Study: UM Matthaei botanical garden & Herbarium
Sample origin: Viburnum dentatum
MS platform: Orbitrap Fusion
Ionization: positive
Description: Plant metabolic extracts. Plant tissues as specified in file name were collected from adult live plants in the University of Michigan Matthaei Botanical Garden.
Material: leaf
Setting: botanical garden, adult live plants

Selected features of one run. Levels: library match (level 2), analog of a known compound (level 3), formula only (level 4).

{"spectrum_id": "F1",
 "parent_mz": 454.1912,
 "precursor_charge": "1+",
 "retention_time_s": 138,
 "peakList": [[95.0495, 429, "C6H7O+"], [105.0701, 352], [123.0442, 371], [133.0649, 674, "C9H9O+"], [151.0749, 778, "C9H11O2+"], [161.0595, 1444], [179.0700, 9999], [180.0721, 135], [181.0753, 135], [182.1885, 112], [197.0808, 360], [221.0805, 330], [239.0909, 4431, "C12H15O5+"], [257.1020, 501, "C12H17O6+"], [334.7275, 165], [334.7616, 128]]}
Result: Ion C18H32NO12+, likely [M+NH4]+ of C18H28O12; structure open.
Ranked candidates for C18H28O12 [M+NH4]+: CC(=O)OC1CC2(O)C(CO)=COC(OC3OC(CO)C(O)C(O)C3O)C2C1(C)O (in silico) (0.07); CC(=O)OCC1(O)CC(O)C2(O)C(C)=COC(OC3OC(CO)C(O)C(O)C3O)C12 (in silico) (0.03); not listed (0.90)

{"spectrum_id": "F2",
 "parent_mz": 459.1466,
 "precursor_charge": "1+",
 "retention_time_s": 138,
 "peakList": [[82.9391, 125], [97.0993, 108], [145.1077, 105], [203.0523, 1073, "C6H12NaO6+"], [279.0836, 3457, "C12H16NaO6+"], [334.6772, 255], [409.0302, 134], [426.8037, 118], [459.1468, 9999, "precursor"]]}
Result: Ion formula C18H28NaO12+; adduct and structure open.
Ranked candidates for C18H28O12 [M+Na]+: COC(=O)C1=COC(OC2OC(CO)C(O)C(O)C2O)C2C1(O)CC(OC)C2(C)O (0.11); COC1OC(OC2OC(CO)C(O)C(O)C2O)C2C(=C1OC(C)=O)CC(O)C2(C)O (0.04); not listed (0.85)

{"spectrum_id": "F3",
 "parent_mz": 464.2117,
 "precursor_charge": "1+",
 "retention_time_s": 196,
 "peakList": [[57.0403, 169], [63.9625, 173], [80.0491, 210], [100.1122, 291], [133.0650, 275], [151.0750, 1102, "C9H11O2+"], [161.0598, 754], [179.0700, 9999], [205.0469, 674], [206.0496, 293], [239.0910, 1535, "C12H15O5+"], [266.0750, 367], [267.0789, 504], [320.1925, 241], [337.9825, 222], [357.8099, 204], [383.7683, 227]]}
Result: Ion formula C20H34NO11+; adduct and structure open.

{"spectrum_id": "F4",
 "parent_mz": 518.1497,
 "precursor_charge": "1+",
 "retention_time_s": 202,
 "peakList": [[85.0289, 2206, "C4H5O2+"], [91.0393, 245], [97.0289, 707, "C5H5O2+"], [109.0286, 241], [127.0391, 932, "C6H7O3+"], [145.0494, 1489, "C6H9O4+"], [163.0390, 843, "C9H7O3+"], [203.0336, 9999, "C11H7O4+"], [231.0279, 788], [233.0443, 426, "C12H9O5+"], [261.0388, 1521, "C13H9O6+"], [279.0497, 4013, "C13H11O7+"], [291.0495, 5141, "C14H11O7+"], [303.0503, 363], [321.0599, 1721, "C15H13O8+"], [339.0708, 6371, "C15H15O9+"], [356.0977, 638, "C15H18NO9+"], [518.1508, 440, "precursor"]]}
Result: Ion C21H28NO14+, likely [M+NH4]+ of C21H24O14; structure open.

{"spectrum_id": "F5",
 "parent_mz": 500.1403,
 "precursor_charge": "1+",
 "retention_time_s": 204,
 "peakList": [[85.0283, 402, "C4H5O2+"], [137.0232, 8715, "C7H5O3+"], [137.0597, 1448, "C8H9O2+"], [139.0389, 1031, "C7H7O3+"], [140.0684, 553], [143.1883, 429], [153.1276, 525, "C10H17O+"], [155.0337, 9081, "C7H7O4+"], [167.0338, 9999, "C8H7O4+"], [199.7654, 456], [281.0649, 503, "C13H13O7+"], [334.7025, 861], [334.7367, 809], [356.1209, 416], [384.0334, 417], [500.1440, 4387, "precursor"]]}
Result: Ion C21H26NO13+, likely [M+NH4]+ of C21H22O13; structure open.
Ranked candidates for C21H22O13 [M+NH4]+: O=C(O)Cc1c(O)cc(OC2OC(CO)C(O)C(O)C2O)cc1OC(=O)c1ccc(O)c(O)c1 (0.15); O=C(O)Cc1c(O)cc(O)cc1OC1OC(COC(=O)c2ccc(O)c(O)c2)C(O)C(O)C1O (in silico) (0.04); not listed (0.81)

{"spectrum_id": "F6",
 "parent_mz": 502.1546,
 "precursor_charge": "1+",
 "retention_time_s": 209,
 "peakList": [[54.0588, 160], [83.0496, 219], [85.0289, 1233, "C4H5O2+"], [97.0287, 465, "C5H5O2+"], [127.0392, 607, "C6H7O3+"], [145.0494, 1166, "C6H9O4+"], [147.0439, 498, "C9H7O2+"], [180.0862, 395], [187.0387, 365], [217.0491, 1321, "C12H9O4+"], [245.1014, 438, "C11H17O6+"], [263.0547, 9999, "C13H11O6+"], [305.0647, 363], [323.0757, 5751, "C15H15O8+"], [323.1115, 322], [391.8707, 248], [396.0650, 226]]}
Result: Ion C21H28NO13+, likely [M+NH4]+ of C21H24O13; structure open. Likely class: Organooxygen compounds.
Ranked candidates for C21H24O13 [M+NH4]+: O=C1CC(c2ccc(O)cc2)C2(O1)C(=O)OC1C(OC3OC(CO)C(O)C(O)C3O)COC12O (0.07); O=C1CC(c2ccc(O)cc2)C2(O1)C(=O)OC1C(O)COC12OC1OC(CO)C(O)C(O)C1O (0.04); not listed (0.89)

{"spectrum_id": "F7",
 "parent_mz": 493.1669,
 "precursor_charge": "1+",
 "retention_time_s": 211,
 "peakList": [[98.9088, 64], [113.9985, 55], [119.0439, 55], [205.0471, 1650, "C9H10NaO4+"], [249.0720, 84], [253.7265, 75], [266.0757, 1063, "C11H15NaO6+•"], [267.0831, 182], [433.1648, 73], [445.1467, 132, "C21H26NaO9+ (CH4O2 lost)"], [463.1555, 79], [493.1674, 9999, "precursor"]]}
Result: Ion C22H30NaO11+, likely [M+Na]+ of C22H30O11; structure open.
Ranked candidates for C22H30O11 [M+Na]+: COc1cc(C(O)C(CO)Oc2c(OC)cc(C(O)C(O)CO)cc2OC)cc(OC)c1O (in silico) (0.18); not listed (0.82)

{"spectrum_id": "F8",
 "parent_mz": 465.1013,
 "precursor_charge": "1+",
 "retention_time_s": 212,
 "peakList": [[123.0441, 8651, "C7H7O2+"], [127.0390, 2563, "C6H7O3+"], [163.0387, 2104, "C9H7O3+"], [179.0336, 1305, "C9H7O4+"], [199.0968, 1045, "C10H15O4+"], [217.1070, 873], [261.0391, 848, "C13H9O6+"], [271.0597, 9999, "C15H11O5+"], [272.0678, 4262, "C15H12O5+•"], [279.0498, 4008, "C13H11O7+"], [291.0381, 1933], [297.0600, 1715, "C13H13O8+"], [303.0496, 4484, "C15H11O7+"], [319.0445, 1891, "C15H11O8+"], [325.0550, 2905, "C14H13O9+"], [337.0532, 1855], [419.1221, 5258], [429.0801, 1412]]}
Result: Ion formula C21H21O12+; adduct and structure open.

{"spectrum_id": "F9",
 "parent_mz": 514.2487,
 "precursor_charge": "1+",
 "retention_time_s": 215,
 "peakList": [[81.0704, 2492, "C6H9+"], [83.0496, 1656, "C5H7O+"], [85.0288, 2009, "C4H5O2+"], [91.0545, 1008, "C7H7+"], [93.0703, 9999, "C7H9+"], [95.0493, 1483, "C6H7O+"], [95.0861, 1533, "C7H11+"], [97.0288, 906, "C5H5O2+"], [107.0858, 1007, "C8H11+"], [115.0389, 1166, "C5H7O3+"], [123.0805, 814, "C8H11O+"], [123.1170, 2322, "C9H15+"], [127.0390, 880, "C6H7O3+"], [133.0497, 1810, "C5H9O4+"], [133.1011, 3945, "C10H13+"], [145.0495, 1550, "C6H9O4+"], [151.1117, 2036, "C10H15O+"], [163.0597, 815, "C6H11O5+"]]}
Result: Ion C21H40NO13+, likely [M+NH4]+ of C21H36O13; structure open.

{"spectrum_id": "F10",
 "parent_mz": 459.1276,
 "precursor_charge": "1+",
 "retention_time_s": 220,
 "peakList": [[207.0287, 1133, "C10H7O5+"], [219.0285, 3957, "C11H7O5+"], [225.0388, 699, "C10H9O6+"], [261.0391, 9999, "C13H9O6+"], [273.0388, 1733, "C14H9O6+"], [285.0393, 1164, "C15H9O6+"], [291.0496, 1139, "C14H11O7+"], [303.0496, 3750, "C15H11O7+"], [309.0757, 505, "C18H13O5+"], [321.0598, 2291, "C15H13O8+"], [325.0712, 696, "C18H13O6+"], [327.0858, 2461, "C18H15O6+"], [339.0819, 3027], [381.0960, 1720, "C21H17O7+ (C2H6O3 lost)"], [393.0963, 2060, "C22H17O7+ (CH6O3 lost)"], [405.0959, 617, "C23H17O7+ (3 H2O lost)"], [423.1068, 635, "C23H19O8+ (2 H2O lost)"], [441.1181, 520, "C23H21O9+ (H2O lost)"]]}
Result: Ion formula C23H23O10+; adduct and structure open.

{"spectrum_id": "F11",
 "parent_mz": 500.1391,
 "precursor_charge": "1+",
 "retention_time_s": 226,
 "peakList": [[85.0288, 272], [97.0287, 126], [111.0443, 413, "C6H7O2+"], [137.0232, 8388, "C7H5O3+"], [139.0388, 1726, "C7H7O3+"], [145.0491, 348], [155.0337, 9633, "C7H7O4+"], [167.0337, 9999, "C8H7O4+"], [185.0441, 591, "C8H9O5+"], [281.0652, 442, "C13H13O7+"], [299.0749, 372], [500.1421, 113, "precursor"]]}
Result: Ion C21H26NO13+, likely [M+NH4]+ of C21H22O13; structure open.
Ranked candidates for C21H22O13 [M+NH4]+: O=C(O)Cc1c(O)cc(OC2OC(CO)C(O)C(O)C2O)cc1OC(=O)c1ccc(O)c(O)c1 (0.15); O=C(O)Cc1c(O)cc(O)cc1OC1OC(COC(=O)c2ccc(O)c(O)c2)C(O)C(O)C1O (in silico) (0.04); not listed (0.81)

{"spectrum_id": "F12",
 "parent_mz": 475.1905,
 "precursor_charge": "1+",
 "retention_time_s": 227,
 "peakList": [[57.0341, 136, "C3H5O+"], [61.0291, 337, "C2H5O2+"], [69.0341, 447, "C4H5O+"], [71.0496, 121], [81.0339, 156, "C5H5O+"], [85.0289, 7651, "C4H5O2+"], [87.0445, 132, "C4H7O2+"], [91.0394, 851, "C3H7O3+"], [97.0288, 1549, "C5H5O2+"], [99.0443, 419, "C5H7O2+"], [107.0494, 317, "C7H7O+"], [109.0288, 525, "C6H5O2+"], [127.0390, 3620, "C6H7O3+"], [145.0494, 9999, "C6H9O4+"], [147.0441, 550], [163.0599, 2900, "C6H11O5+"], [296.1129, 393, "C14H18NO6+"], [325.1177, 239]]}
Result: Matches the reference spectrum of amygdalin. Formula C20H27NO11, ion [M+NH4]+, structure N#CC(OC1OC(COC2OC(CO)C(O)C(O)C2O)C(O)C(O)C1O)c1ccccc1. Regioisomers cannot be ruled out by MS2.

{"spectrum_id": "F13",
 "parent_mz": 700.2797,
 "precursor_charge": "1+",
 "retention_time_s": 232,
 "peakList": [[85.0289, 492, "C4H5O2+"], [137.0596, 4108, "C8H9O2+"], [143.0494, 302, "C10H7O+"], [145.0495, 307], [153.0544, 295, "C8H9O3+"], [175.0752, 9999, "C11H11O2+"], [180.0869, 251], [187.0751, 1932, "C12H11O2+"], [189.0907, 909, "C12H13O2+"], [205.0857, 3086, "C12H13O3+"], [217.0861, 442, "C13H13O3+"], [235.0961, 4279, "C13H15O4+"], [270.0880, 227], [271.0963, 674, "C16H15O4+"], [291.1006, 774], [311.1283, 515, "C19H19O4+"], [323.1273, 1195, "C20H19O4+"], [341.1375, 1643, "C20H21O5+"]]}
Result: Putatively Pinoresinol diglucoside (C32H42O16, [M+NH4]+): COc1cc(C2OCC3C(c4ccc(OC5OC(CO)C(O)C(O)C5O)c(OC)c4)OCC23)ccc1OC1OC(CO)C(O)C(O)C1O Stereochemistry is not determined.

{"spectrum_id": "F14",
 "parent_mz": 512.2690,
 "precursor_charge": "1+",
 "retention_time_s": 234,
 "peakList": [[79.0548, 273], [81.0704, 290], [85.0288, 1946, "C4H5O2+"], [93.0702, 4204, "C7H9+"], [95.0859, 699, "C7H11+"], [97.0288, 446, "C5H5O2+"], [97.0652, 180], [107.0857, 5458, "C8H11+"], [109.1015, 189], [125.0959, 268], [127.0390, 1041, "C6H7O3+"], [135.1167, 9999, "C10H15+"], [137.1324, 272], [145.0494, 2129, "C6H9O4+"], [153.0914, 189], [153.1272, 1837, "C10H17O+"], [163.0599, 848, "C6H11O5+"], [325.1119, 188]]}
Result: Ion C22H42NO12+, likely [M+NH4]+ of C22H38O12; structure open. Likely class: Prenol lipids.

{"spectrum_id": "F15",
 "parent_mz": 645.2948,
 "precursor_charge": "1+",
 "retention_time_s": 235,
 "peakList": [[81.0704, 1457, "C6H9+"], [95.0859, 708, "C7H11+"], [97.1015, 368], [109.0286, 691, "C6H5O2+"], [117.0546, 510, "C5H9O3+"], [123.1169, 6401, "C9H15+"], [127.0390, 1618, "C6H7O3+"], [141.1275, 490, "C9H17O+"], [151.1116, 2413, "C10H15O+"], [153.0756, 942, "C5H13O5+"], [169.1221, 9999, "C10H17O2+"], [187.1327, 5903, "C10H19O3+"], [229.1430, 532, "C12H21O4+"], [249.1478, 360], [277.1432, 614, "C16H21O4+"], [295.1536, 3086, "C16H23O5+"], [313.1641, 1808, "C16H25O6+"], [331.1746, 9335, "C16H27O7+"]]}
Result: Ion formula C27H49O17+; adduct and structure open. Another ion of the same compound would help confirm this.

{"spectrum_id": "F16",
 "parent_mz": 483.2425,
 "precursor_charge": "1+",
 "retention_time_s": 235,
 "peakList": [[67.0548, 401, "C5H7+"], [81.0704, 2348, "C6H9+"], [85.0289, 507, "C4H5O2+"], [93.0702, 473, "C7H9+"], [95.0858, 805, "C7H11+"], [97.1015, 493, "C7H13+"], [109.0287, 795, "C6H5O2+"], [123.1169, 8710, "C9H15+"], [127.0390, 1803, "C6H7O3+"], [133.1009, 328], [141.1272, 679, "C9H17O+"], [151.1116, 2961, "C10H15O+"], [169.1221, 9999, "C10H17O2+"], [187.1327, 6547, "C10H19O3+"], [229.1431, 342], [295.1537, 1866], [313.1642, 1413], [331.1746, 5688, "C16H27O7+"]]}
Result: Ion C21H39O12+, likely [M+H]+ of C21H38O12; structure open.

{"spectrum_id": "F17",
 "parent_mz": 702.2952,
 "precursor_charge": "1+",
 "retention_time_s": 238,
 "peakList": [[137.0598, 328], [145.0494, 119], [147.0438, 364], [151.0751, 1504, "C9H11O2+"], [161.0602, 134], [163.0750, 254], [177.0908, 248], [179.0698, 132], [189.0913, 534, "C12H13O2+"], [219.1009, 555, "C13H15O3+"], [255.1016, 180], [281.1168, 186], [285.1125, 344], [287.1273, 2322, "C17H19O4+"], [311.1292, 130], [313.1432, 2546, "C19H21O4+"], [331.1534, 9999, "C19H23O5+"], [343.1527, 463]]}
Result: Ion C32H48NO16+, likely [M+NH4]+ of C32H44O16; structure open.

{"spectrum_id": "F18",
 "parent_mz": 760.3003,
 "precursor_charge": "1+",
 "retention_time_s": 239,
 "peakList": [[167.0701, 1661, "C9H11O3+"], [173.0594, 1654, "C11H9O2+"], [180.0863, 214], [190.0621, 409], [203.0699, 372, "C12H11O3+"], [205.0856, 9999, "C12H13O3+"], [217.0857, 2065, "C13H13O3+"], [219.1012, 333, "C13H15O3+"], [223.0965, 243], [235.0961, 2888, "C13H15O4+"], [247.0961, 754, "C14H15O4+"], [265.1067, 4135, "C14H17O5+"], [330.1092, 680], [331.1174, 342, "C18H19O6+"], [351.1212, 446], [371.1469, 349], [383.1485, 1231, "C22H23O6+"], [401.1588, 1531, "C22H25O7+"]]}
Result: Level 2: Eleutheroside E | C34H46O18 | [M+NH4]+ | C12COC(c3cc(OC)c(OC4OC(CO)C(O)C(O)C4O)c(OC)c3)C1COC2c1cc(OC)c(OC2OC(CO)C(O)C(O)C2O)c(OC)c1 A positional isomer or stereoisomer could give the same spectrum.

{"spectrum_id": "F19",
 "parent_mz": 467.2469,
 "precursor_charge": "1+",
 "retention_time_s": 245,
 "peakList": [[81.0704, 2800, "C6H9+"], [85.0289, 846, "C4H5O2+"], [95.0860, 812, "C7H11+"], [123.1169, 9315, "C9H15+"], [125.0961, 3435, "C8H13O+"], [127.0390, 2020, "C6H7O3+"], [141.1273, 748, "C9H17O+"], [151.1116, 2959, "C10H15O+"], [153.0909, 1081, "C9H13O2+"], [169.1221, 9999, "C10H17O2+"], [171.1013, 1334, "C9H15O3+"], [187.1327, 6127, "C10H19O3+"], [295.1539, 1588], [303.0495, 1360], [304.0533, 1539], [305.0549, 3484], [313.1646, 1443], [331.1746, 5331, "C16H27O7+"]]}
Result: Ion C21H39O11+, likely [M+H]+ of C21H38O11; structure open.

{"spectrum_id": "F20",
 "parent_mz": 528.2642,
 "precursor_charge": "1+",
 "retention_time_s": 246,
 "peakList": [[81.0704, 1025, "C6H9+"], [85.0287, 242], [93.0703, 207], [95.0860, 383], [97.1015, 177], [109.0287, 223], [123.1169, 4196, "C9H15+"], [127.0389, 1113, "C6H7O3+"], [141.1272, 373], [151.1116, 1650, "C10H15O+"], [169.1221, 7148, "C10H17O2+"], [187.1327, 3454, "C10H19O3+"], [197.0806, 1363, "C10H13O4+"], [229.1430, 233], [277.1429, 267], [295.1536, 998], [313.1642, 1688], [331.1746, 9999, "C16H27O7+"]]}
Result: Ion C22H42NO13+, likely [M+NH4]+ of C22H38O13; structure open.
Ranked candidates for C22H38O13 [M+NH4]+: CC(=CCCC(C)CCO)C(=O)OCC1OC(OC2OC(CO)C(O)C(O)C2O)C(O)C(O)C1O (in silico) (0.11); not listed (0.89)

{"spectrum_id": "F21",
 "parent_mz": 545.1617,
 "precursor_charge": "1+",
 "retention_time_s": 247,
 "peakList": [[147.0439, 82], [219.0624, 1126, "C10H12NaO4+"], [331.0771, 144], [349.0889, 6948, "C15H18NaO8+"], [383.1108, 227], [527.1520, 80], [545.1609, 9999, "precursor"]]}
Result: Ion formula C25H30NaO12+; adduct and structure open.
Ranked candidates for C25H30O12 [M+Na]+: O=C(C=Cc1ccc(O)cc1)OCC1OC(OC2OC=C(C(=O)O)C3CCC(CO)C23)C(O)C(O)C1O (0.13); CC1C(O)CC2(O)C(C=O)=COC(OC3OC(CO)C(O)C(O)C3OC(=O)C=Cc3ccc(O)cc3)C12 (0.06); not listed (0.81)

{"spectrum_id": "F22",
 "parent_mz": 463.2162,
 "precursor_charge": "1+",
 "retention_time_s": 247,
 "peakList": [[69.0341, 519, "C4H5O+"], [79.0547, 633, "C6H7+"], [85.0288, 458, "C4H5O2+"], [93.0702, 3220, "C7H9+"], [107.0857, 1971, "C8H11+"], [109.0286, 334], [117.0546, 426, "C5H9O3+"], [119.0856, 359], [121.1012, 9999, "C9H13+"], [127.0390, 564, "C6H7O3+"], [131.0855, 441, "C10H11+"], [139.1116, 452, "C9H15O+"], [145.0494, 344], [149.0959, 7240, "C10H13O+"], [153.0756, 379], [167.1064, 2575, "C10H15O2+"], [293.1379, 1256], [311.1484, 3747, "C16H23O6+"]]}
Result: Ion formula C21H35O11+; adduct and structure open.

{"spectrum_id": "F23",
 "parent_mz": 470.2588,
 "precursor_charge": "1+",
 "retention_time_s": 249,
 "peakList": [[59.0498, 520, "C3H7O+"], [73.0290, 178], [81.0704, 342], [83.0860, 574, "C6H11+"], [85.0288, 278], [97.0287, 219], [115.0391, 233], [123.1169, 4511, "C9H15+"], [127.0390, 129], [133.0495, 427, "C5H9O4+"], [141.1272, 1770, "C9H17O+"], [145.0493, 266], [150.0759, 194], [159.1378, 9999, "C9H19O2+"]]}
Result: Ion C20H40NO11+, likely [M+NH4]+ of C20H36O11; structure open.

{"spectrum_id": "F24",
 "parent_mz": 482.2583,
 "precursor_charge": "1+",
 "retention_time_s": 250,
 "peakList": [[73.0290, 809, "C3H5O2+"], [81.0704, 443, "C6H9+"], [85.0288, 2097, "C4H5O2+"], [93.0702, 4716, "C7H9+"], [95.0859, 1070, "C7H11+"], [97.0287, 1355, "C5H5O2+"], [107.0857, 6518, "C8H11+"], [115.0391, 1431, "C5H7O3+"], [127.0389, 1144, "C6H7O3+"], [133.0494, 2605, "C5H9O4+"], [135.1167, 9999, "C10H15+"], [145.0493, 1949, "C6H9O4+"], [147.1165, 479, "C11H15+"], [153.1272, 1866, "C10H17O+"], [163.0598, 1031, "C6H11O5+"], [177.1270, 403, "C12H17O+"], [241.0704, 433, "C11H13O6+"], [259.0807, 491, "C11H15O7+"]]}
Result: Ion C21H40NO11+, likely [M+NH4]+ of C21H36O11; structure open.

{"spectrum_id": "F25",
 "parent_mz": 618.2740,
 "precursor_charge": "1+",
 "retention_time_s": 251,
 "peakList": [[149.0595, 324], [153.0908, 149], [161.0596, 125], [163.0387, 105], [163.0752, 258], [167.0701, 345], [177.0545, 643, "C10H9O3+"], [179.0699, 114], [181.0856, 666, "C10H13O3+"], [191.0700, 131], [193.0858, 1918, "C11H13O3+"], [195.0652, 154], [195.1014, 287], [209.0806, 5478, "C11H13O4+"], [211.0962, 9999, "C11H15O4+"], [391.1753, 132], [403.1775, 144]]}
Result: Ion C28H44NO14+, likely [M+NH4]+ of C28H40O14; structure open. Likely class: Lignan glycosides.
Ranked candidates for C28H40O14 [M+NH4]+: COc1cc(C(OC2OC(CO)C(O)C(O)C2O)C(CO)Oc2c(OC)cc(CCCO)cc2OC)cc(OC)c1O (in silico) (0.06); COc1cc(CCCO)cc(OC)c1OC(CO)C(O)c1cc(OC)c(OC2OC(CO)C(O)C(O)C2O)c(OC)c1 (in silico) (0.04); COc1cc(C(O)C(COC2OC(CO)C(O)C(O)C2O)Oc2c(OC)cc(CCCO)cc2OC)cc(OC)c1O (in silico) (0.03); not listed (0.87)

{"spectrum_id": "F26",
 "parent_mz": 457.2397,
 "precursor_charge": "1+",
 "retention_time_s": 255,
 "peakList": [[203.0523, 2549, "C6H12NaO6+"], [207.1354, 234, "C11H20NaO2+"], [277.1771, 2839, "C15H26NaO3+"], [279.1926, 119, "C15H28NaO3+"], [387.1969, 85], [457.2403, 9999, "precursor"]]}
Result: Ion C21H38NaO9+, likely [M+Na]+ of C21H38O9; structure open. Likely class: Prenol lipids.

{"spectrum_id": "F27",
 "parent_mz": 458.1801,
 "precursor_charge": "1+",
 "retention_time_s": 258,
 "peakList": [[87.0445, 172], [158.0596, 109], [190.0860, 472, "C11H12NO2+"], [232.0965, 172], [264.1227, 483, "C14H18NO4+"], [276.1226, 4344, "C15H18NO4+"], [280.1960, 251], [294.1330, 9999, "C15H20NO5+"], [388.2031, 142], [458.1801, 6297, "precursor"]]}
Result: Tentative composition C24H28NO8+. Another ion of the same compound would help confirm this.

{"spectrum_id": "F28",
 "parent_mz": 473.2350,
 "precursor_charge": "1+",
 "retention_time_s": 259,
 "peakList": [[83.0108, 233], [95.0106, 200], [113.0210, 548, "C3H6NaO3+"], [185.0418, 543, "C6H10NaO5+"], [201.0367, 9999, "C6H10NaO6+"], [202.0443, 325], [203.0523, 527, "C6H12NaO6+"], [276.1697, 351], [277.1773, 418, "C15H26NaO3+"], [301.1257, 271], [327.1409, 1802, "C14H24NaO7+"], [345.1514, 2367, "C14H26NaO8+"], [357.1514, 647, "C15H26NaO8+"], [359.1669, 222], [385.1867, 257], [441.2090, 1131, "C20H34NaO9+ (CH4O lost)"], [455.2247, 2925, "C21H36NaO9+ (H2O lost)"], [473.2363, 7787, "precursor"]]}
Result: Ion C21H38NaO10+, likely [M+Na]+ of C21H38O10; structure open.

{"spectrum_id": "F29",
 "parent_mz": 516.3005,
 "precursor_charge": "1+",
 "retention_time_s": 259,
 "peakList": [[55.0549, 409, "C4H7+"], [57.0706, 1986, "C4H9+"], [69.0705, 729, "C5H9+"], [71.0861, 435, "C5H11+"], [81.0704, 849, "C6H9+"], [83.0860, 7797, "C6H11+"], [85.0288, 1388, "C4H5O2+"], [97.0287, 296], [97.1015, 1333, "C7H13+"], [101.0963, 188], [113.1324, 155], [127.0390, 610, "C6H7O3+"], [139.1480, 545, "C10H19+"], [145.0493, 1550, "C6H9O4+"], [157.1585, 9999, "C10H21O+"], [163.0598, 699, "C6H11O5+"], [175.1690, 9901, "C10H23O2+"], [325.1128, 118]]}
Result: Ion C22H46NO12+, likely [M+NH4]+ of C22H42O12; structure open. Likely class: Fatty Acyls.
